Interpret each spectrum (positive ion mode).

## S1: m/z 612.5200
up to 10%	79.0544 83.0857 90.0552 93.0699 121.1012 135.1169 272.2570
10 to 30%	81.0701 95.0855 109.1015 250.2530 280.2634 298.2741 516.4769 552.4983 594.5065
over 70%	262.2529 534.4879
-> Ion C36H70NO6+, likely [M+H]+ of C36H69NO6; structure open. Confidence 0.87. Elutes at 11.3 min.
Fragment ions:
- 79.0544 = C6H7+
- 81.0701 = C6H9+
- 83.0857 = C6H11+
- 90.0552 = C3H8NO2+
- 93.0699 = C7H9+
- 95.0855 = C7H11+
- 109.1015 = C8H13+
- 121.1012 = C9H13+
- 135.1169 = C10H15+
- 250.2530 = C17H32N+
- 262.2529 = C18H32N+
- 280.2634 = C18H34NO+
- 298.2741 = C18H36NO2+
- 516.4769 = C34H62NO2+
- 534.4879 = C34H64NO3+
- 552.4983 = C34H66NO4+
- 594.5065 = C36H68NO5+

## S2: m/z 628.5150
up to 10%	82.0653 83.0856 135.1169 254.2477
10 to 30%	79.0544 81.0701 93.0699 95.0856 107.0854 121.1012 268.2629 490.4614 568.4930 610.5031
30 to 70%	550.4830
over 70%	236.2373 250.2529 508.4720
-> Ion C36H70NO7+, likely [M+H]+ of C36H69NO7; structure open. Confidence 0.99. Elutes at 11.3 min.
Fragment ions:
- 79.0544 = C6H7+
- 81.0701 = C6H9+
- 82.0653 = C5H8N+
- 83.0856 = C6H11+
- 93.0699 = C7H9+
- 95.0856 = C7H11+
- 107.0854 = C8H11+
- 121.1012 = C9H13+
- 135.1169 = C10H15+
- 236.2373 = C16H30N+
- 250.2529 = C17H32N+
- 254.2477 = C16H32NO+
- 268.2629 = C17H34NO+
- 490.4614 = C32H60NO2+
- 508.4720 = C32H62NO3+
- 550.4830 = C34H64NO4+
- 568.4930 = C34H66NO5+
- 610.5031 = C36H68NO6+

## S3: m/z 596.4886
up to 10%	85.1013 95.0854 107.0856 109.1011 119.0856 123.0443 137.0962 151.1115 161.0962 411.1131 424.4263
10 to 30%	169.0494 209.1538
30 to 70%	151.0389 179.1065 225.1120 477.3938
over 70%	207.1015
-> Ion C35H66NO6+, likely [M+NH4]+ of C35H62O6; structure open. Confidence 0.94. Elutes at 11.4 min.
Fragment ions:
- 119.0856 = C9H11+
- 123.0443 = C7H7O2+
- 137.0962 = C9H13O+
- 151.0389 = C8H7O3+
- 151.1115 = C10H15O+
- 169.0494 = C8H9O4+
- 179.1065 = C11H15O2+
- 207.1015 = C12H15O3+
- 209.1538 = C13H21O2+
- 225.1120 = C12H17O4+
- 477.3938 = C30H53O4+

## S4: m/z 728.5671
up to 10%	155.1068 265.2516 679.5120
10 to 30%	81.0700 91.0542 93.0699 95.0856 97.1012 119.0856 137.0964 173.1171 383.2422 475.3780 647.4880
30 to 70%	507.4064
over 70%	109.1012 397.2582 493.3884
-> Ion C41H78NO9+, likely [M+NH4]+ of C41H74O9; structure open. Confidence 0.98. Elutes at 11.4 min.
Fragment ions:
- 81.0700 = C6H9+
- 91.0542 = C7H7+
- 93.0699 = C7H9+
- 95.0856 = C7H11+
- 97.1012 = C7H13+
- 109.1012 = C8H13+
- 119.0856 = C9H11+
- 137.0964 = C9H13O+
- 155.1068 = C9H15O2+
- 173.1171 = C9H17O3+
- 265.2516 = C18H33O+
- 383.2422 = C21H35O6+
- 397.2582 = C22H37O6+
- 493.3884 = C30H53O5+
- 507.4064 = C31H55O5+
- 647.4880 = C39H67O7+
- 679.5120 = C40H71O8+

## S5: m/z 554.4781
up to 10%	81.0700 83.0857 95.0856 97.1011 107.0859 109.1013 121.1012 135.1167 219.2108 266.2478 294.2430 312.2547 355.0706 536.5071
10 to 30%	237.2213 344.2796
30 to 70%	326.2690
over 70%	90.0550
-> The ion is C33H64NO5+. Confidence 1.00. Elutes at 11.5 min.
Fragment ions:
- 81.0700 = C6H9+
- 83.0857 = C6H11+
- 90.0550 = C3H8NO2+
- 95.0856 = C7H11+
- 97.1011 = C7H13+
- 121.1012 = C9H13+
- 135.1167 = C10H15+
- 219.2108 = C16H27+
- 237.2213 = C16H29O+
- 266.2478 = C17H32NO+
- 326.2690 = C19H36NO3+
- 344.2796 = C19H38NO4+

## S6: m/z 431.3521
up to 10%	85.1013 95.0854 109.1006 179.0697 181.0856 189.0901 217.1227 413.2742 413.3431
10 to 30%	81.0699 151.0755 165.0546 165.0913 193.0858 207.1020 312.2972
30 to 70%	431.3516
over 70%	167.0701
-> The ion is C28H47O3+. Confidence 0.99. Elutes at 11.5 min.
Fragment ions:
- 81.0699 = C6H9+
- 85.1013 = C6H13+
- 95.0854 = C7H11+
- 109.1006 = C8H13+
- 151.0755 = C9H11O2+
- 165.0546 = C9H9O3+
- 165.0913 = C10H13O2+
- 167.0701 = C9H11O3+
- 179.0697 = C10H11O3+
- 181.0856 = C10H13O3+
- 189.0901 = C12H13O2+
- 193.0858 = C11H13O3+
- 207.1020 = C12H15O3+
- 217.1227 = C14H17O2+
- 413.3431 = C28H45O2+
- 431.3516 = C28H47O3+ (precursor)

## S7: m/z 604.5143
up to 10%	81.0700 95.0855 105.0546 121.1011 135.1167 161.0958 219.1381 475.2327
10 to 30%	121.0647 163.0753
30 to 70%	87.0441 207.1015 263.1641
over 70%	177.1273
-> The ion is best explained as C34H70NO7+. Elutes at 11.5 min.
Fragment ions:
- 87.0441 = C4H7O2+
- 121.0647 = C8H9O+
- 163.0753 = C10H11O2+
- 177.1273 = C12H17O+
- 207.1015 = C12H15O3+
- 219.1381 = C14H19O2+
- 263.1641 = C16H23O3+

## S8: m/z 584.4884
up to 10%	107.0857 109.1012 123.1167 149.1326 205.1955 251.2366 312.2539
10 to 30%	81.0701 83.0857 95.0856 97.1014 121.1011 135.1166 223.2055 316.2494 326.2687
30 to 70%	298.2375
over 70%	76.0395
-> The ion is C34H66NO6+. Likely class: Carboxylic acids and derivatives. Confidence 0.97. Elutes at 11.6 min.
Fragment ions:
- 76.0395 = C2H6NO2+
- 81.0701 = C6H9+
- 83.0857 = C6H11+
- 95.0856 = C7H11+
- 97.1014 = C7H13+
- 107.0857 = C8H11+
- 109.1012 = C8H13+
- 121.1011 = C9H13+
- 123.1167 = C9H15+
- 135.1166 = C10H15+
- 149.1326 = C11H17+
- 205.1955 = C15H25+
- 223.2055 = C15H27O+
- 251.2366 = C17H31O+
- 298.2375 = C17H32NO3+
- 312.2539 = C18H34NO3+
- 316.2494 = C17H34NO4+
- 326.2687 = C19H36NO3+

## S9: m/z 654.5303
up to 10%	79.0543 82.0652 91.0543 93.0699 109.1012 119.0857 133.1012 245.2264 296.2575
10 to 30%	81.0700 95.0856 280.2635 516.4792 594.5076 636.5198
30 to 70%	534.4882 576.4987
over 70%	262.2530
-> Ion C38H72NO7+, likely [M+H]+ of C38H71NO7; structure open. Confidence 0.99. Elutes at 11.7 min.
Fragment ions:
- 79.0543 = C6H7+
- 81.0700 = C6H9+
- 82.0652 = C5H8N+
- 91.0543 = C7H7+
- 93.0699 = C7H9+
- 95.0856 = C7H11+
- 109.1012 = C8H13+
- 119.0857 = C9H11+
- 133.1012 = C10H13+
- 245.2264 = C18H29+
- 262.2530 = C18H32N+
- 280.2635 = C18H34NO+
- 296.2575 = C18H34NO2+
- 516.4792 = C34H62NO2+
- 534.4882 = C34H64NO3+
- 576.4987 = C36H66NO4+
- 594.5076 = C36H68NO5+
- 636.5198 = C38H70NO6+

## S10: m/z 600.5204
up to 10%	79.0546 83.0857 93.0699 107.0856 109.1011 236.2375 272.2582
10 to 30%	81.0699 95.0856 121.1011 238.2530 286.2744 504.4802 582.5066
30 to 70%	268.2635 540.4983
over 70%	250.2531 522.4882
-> Ion C35H70NO6+, likely [M+H]+ of C35H69NO6; structure open. Confidence 0.95. Elutes at 11.8 min.
Fragment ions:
- 79.0546 = C6H7+
- 81.0699 = C6H9+
- 83.0857 = C6H11+
- 93.0699 = C7H9+
- 95.0856 = C7H11+
- 107.0856 = C8H11+
- 109.1011 = C8H13+
- 121.1011 = C9H13+
- 236.2375 = C16H30N+
- 238.2530 = C16H32N+
- 250.2531 = C17H32N+
- 268.2635 = C17H34NO+
- 272.2582 = C16H34NO2+
- 286.2744 = C17H36NO2+
- 522.4882 = C33H64NO3+
- 540.4983 = C33H66NO4+
- 582.5066 = C35H68NO5+

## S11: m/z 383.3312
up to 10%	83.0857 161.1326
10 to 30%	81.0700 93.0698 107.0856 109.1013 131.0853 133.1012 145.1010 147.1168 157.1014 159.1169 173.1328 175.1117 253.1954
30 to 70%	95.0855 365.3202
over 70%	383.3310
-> The ion is C27H43O+. Confidence 1.00. Elutes at 11.8 min.
Fragment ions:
- 81.0700 = C6H9+
- 83.0857 = C6H11+
- 93.0698 = C7H9+
- 95.0855 = C7H11+
- 107.0856 = C8H11+
- 109.1013 = C8H13+
- 131.0853 = C10H11+
- 133.1012 = C10H13+
- 145.1010 = C11H13+
- 147.1168 = C11H15+
- 157.1014 = C12H13+
- 159.1169 = C12H15+
- 161.1326 = C12H17+
- 173.1328 = C13H17+
- 175.1117 = C12H15O+
- 253.1954 = C19H25+
- 365.3202 = C27H41+
- 383.3310 = C27H43O+ (precursor)

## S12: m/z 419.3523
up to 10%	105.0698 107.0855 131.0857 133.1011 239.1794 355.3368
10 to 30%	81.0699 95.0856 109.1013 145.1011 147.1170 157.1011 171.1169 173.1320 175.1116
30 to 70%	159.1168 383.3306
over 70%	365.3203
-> Ion C27H47O3+, likely [M+H]+ of C27H46O3; structure open. Confidence 0.96. Elutes at 11.8 min.
Fragment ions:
- 81.0699 = C6H9+
- 95.0856 = C7H11+
- 105.0698 = C8H9+
- 107.0855 = C8H11+
- 109.1013 = C8H13+
- 131.0857 = C10H11+
- 133.1011 = C10H13+
- 145.1011 = C11H13+
- 147.1170 = C11H15+
- 157.1011 = C12H13+
- 159.1168 = C12H15+
- 171.1169 = C13H15+
- 173.1320 = C13H17+
- 175.1116 = C12H15O+
- 355.3368 = C26H43+
- 365.3203 = C27H41+
- 383.3306 = C27H43O+

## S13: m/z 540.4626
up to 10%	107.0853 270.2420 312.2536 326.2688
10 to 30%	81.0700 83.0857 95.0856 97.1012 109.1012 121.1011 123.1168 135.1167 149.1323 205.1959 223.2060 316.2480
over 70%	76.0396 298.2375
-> The ion is C32H62NO5+. Likely class: Carboxylic acids and derivatives. Confidence 1.00. Elutes at 11.8 min.
Fragment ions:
- 76.0396 = C2H6NO2+
- 81.0700 = C6H9+
- 83.0857 = C6H11+
- 95.0856 = C7H11+
- 97.1012 = C7H13+
- 107.0853 = C8H11+
- 109.1012 = C8H13+
- 121.1011 = C9H13+
- 123.1168 = C9H15+
- 135.1167 = C10H15+
- 149.1323 = C11H17+
- 205.1959 = C15H25+
- 223.2060 = C15H27O+
- 270.2420 = C16H32NO2+
- 298.2375 = C17H32NO3+
- 312.2536 = C18H34NO3+
- 316.2480 = C17H34NO4+
- 326.2688 = C19H36NO3+

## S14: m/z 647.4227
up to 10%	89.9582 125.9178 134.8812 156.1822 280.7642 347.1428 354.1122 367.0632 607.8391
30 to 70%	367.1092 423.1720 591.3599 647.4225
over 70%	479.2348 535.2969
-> Formula only (level 4): ion C30H63O14+; adduct uncertain. Elutes at 11.8 min.
Fragment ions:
- 367.1092 = C10H23O14+
- 423.1720 = C14H31O14+
- 479.2348 = C18H39O14+
- 535.2969 = C22H47O14+
- 591.3599 = C26H55O14+
- 647.4225 = C30H63O14+ (precursor)

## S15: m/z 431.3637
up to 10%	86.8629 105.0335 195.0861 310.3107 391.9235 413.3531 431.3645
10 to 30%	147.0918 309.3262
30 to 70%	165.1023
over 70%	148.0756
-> Ion C27H47N2O2+, likely [M+H]+ of C27H46N2O2; structure open. Confidence 1.00. Elutes at 11.9 min.
Fragment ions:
- 105.0335 = C7H5O+
- 147.0918 = C9H11N2+
- 148.0756 = C9H10NO+
- 165.1023 = C9H13N2O+
- 309.3262 = C20H41N2+
- 310.3107 = C20H40NO+
- 431.3645 = C27H47N2O2+ (precursor)

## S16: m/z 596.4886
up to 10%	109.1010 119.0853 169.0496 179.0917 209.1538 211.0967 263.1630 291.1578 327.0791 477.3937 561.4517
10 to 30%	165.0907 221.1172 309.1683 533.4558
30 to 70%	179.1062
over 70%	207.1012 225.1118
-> Ion C35H66NO6+, likely [M+NH4]+ of C35H62O6; structure open. Confidence 0.97. Elutes at 12.2 min.
Fragment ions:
- 109.1010 = C8H13+
- 119.0853 = C9H11+
- 165.0907 = C10H13O2+
- 169.0496 = C8H9O4+
- 179.0917 = C7H15O5+
- 179.1062 = C11H15O2+
- 207.1012 = C12H15O3+
- 209.1538 = C13H21O2+
- 211.0967 = C11H15O4+
- 221.1172 = C13H17O3+
- 225.1118 = C12H17O4+
- 263.1630 = C16H23O3+
- 291.1578 = C17H23O4+
- 309.1683 = C17H25O5+
- 477.3937 = C30H53O4+
- 533.4558 = C34H61O4+
- 561.4517 = C35H61O5+

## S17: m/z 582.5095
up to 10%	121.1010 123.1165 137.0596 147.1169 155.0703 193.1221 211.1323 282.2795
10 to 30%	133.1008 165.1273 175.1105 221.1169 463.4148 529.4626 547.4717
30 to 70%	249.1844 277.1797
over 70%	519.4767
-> Ion C35H68NO5+, likely [M+NH4]+ of C35H64O5; structure open. Confidence 0.87. Elutes at 12.3 min.
Fragment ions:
- 121.1010 = C9H13+
- 123.1165 = C9H15+
- 133.1008 = C10H13+
- 137.0596 = C8H9O2+
- 147.1169 = C11H15+
- 155.0703 = C8H11O3+
- 165.1273 = C11H17O+
- 193.1221 = C12H17O2+
- 211.1323 = C12H19O3+
- 221.1169 = C13H17O3+
- 249.1844 = C16H25O2+
- 277.1797 = C17H25O3+
- 282.2795 = C18H36NO+
- 463.4148 = C30H55O3+
- 519.4767 = C34H63O3+
- 529.4626 = C35H61O3+
- 547.4717 = C35H63O4+

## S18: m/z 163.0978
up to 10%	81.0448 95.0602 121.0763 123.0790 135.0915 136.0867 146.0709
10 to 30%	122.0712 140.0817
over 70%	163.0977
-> The ion is C8H11N4+. Confidence 1.00. Elutes at 12.3 min.
Fragment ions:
- 81.0448 = C4H5N2+
- 95.0602 = C5H7N2+
- 121.0763 = C7H9N2+
- 122.0712 = C6H8N3+
- 123.0790 = C6H9N3+•
- 136.0867 = C7H10N3+
- 146.0709 = C8H8N3+
- 163.0977 = C8H11N4+ (precursor)

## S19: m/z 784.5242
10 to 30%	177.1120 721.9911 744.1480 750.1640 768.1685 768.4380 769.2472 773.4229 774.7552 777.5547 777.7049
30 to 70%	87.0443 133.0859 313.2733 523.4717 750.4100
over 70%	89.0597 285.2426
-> Lipid: SQDG 14:0_16:0 (C39H74O12S, [M+NH4]+). The spectrum gives chain length, not branching or attachment site. Elutes at 13.1 min.
Fragment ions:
- 87.0443 = C4H7O2+
- 89.0597 = C4H9O2+
- 133.0859 = C6H13O3+
- 177.1120 = C8H17O4+
- 285.2426 = C17H33O3+
- 313.2733 = C19H37O3+
- 523.4717 = C33H63O4+

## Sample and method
Instrument: Q Exactive
Sample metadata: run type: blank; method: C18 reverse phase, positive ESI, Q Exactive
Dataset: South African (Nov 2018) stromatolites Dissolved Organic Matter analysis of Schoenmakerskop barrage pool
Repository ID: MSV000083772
